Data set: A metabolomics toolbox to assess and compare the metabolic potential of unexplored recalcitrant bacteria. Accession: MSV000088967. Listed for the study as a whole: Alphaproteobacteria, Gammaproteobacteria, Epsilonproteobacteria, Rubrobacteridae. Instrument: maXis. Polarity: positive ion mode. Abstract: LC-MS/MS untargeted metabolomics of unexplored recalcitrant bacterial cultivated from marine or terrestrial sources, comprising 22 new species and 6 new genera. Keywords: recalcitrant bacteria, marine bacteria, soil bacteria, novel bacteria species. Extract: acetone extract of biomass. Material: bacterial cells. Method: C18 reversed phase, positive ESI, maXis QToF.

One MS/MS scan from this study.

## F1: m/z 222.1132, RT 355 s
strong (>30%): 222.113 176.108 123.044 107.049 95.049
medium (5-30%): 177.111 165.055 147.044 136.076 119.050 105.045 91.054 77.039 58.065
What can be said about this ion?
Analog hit: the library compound | CCCCNC(Cc1ccc(O)cc1)C(=O)O | [M+H]+ | delta -16.0313 | -CH4. Formula C12H15NO3, [M+H]+. The link is tentative.
Assigned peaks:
- 58.065 = C3H8N+ (C9H8O3 lost)
- 91.054 = C7H7+ (C5H9NO3 lost)
- 95.049 = C6H7O+ (C6H9NO2 lost)
- 119.050 = C8H7O+ (C4H9NO2 lost)
- 123.044 = C7H7O2+ (C5H9NO lost)
- 136.076 = C8H10NO+ (C4H6O2 lost)
- 147.044 = C9H7O2+ (C3H9NO lost)
- 165.055 = C9H9O3+ (C3H7N lost)
- 176.108 = C11H14NO+ (CH2O2 lost)
- 222.113 = C12H16NO3+ precursor
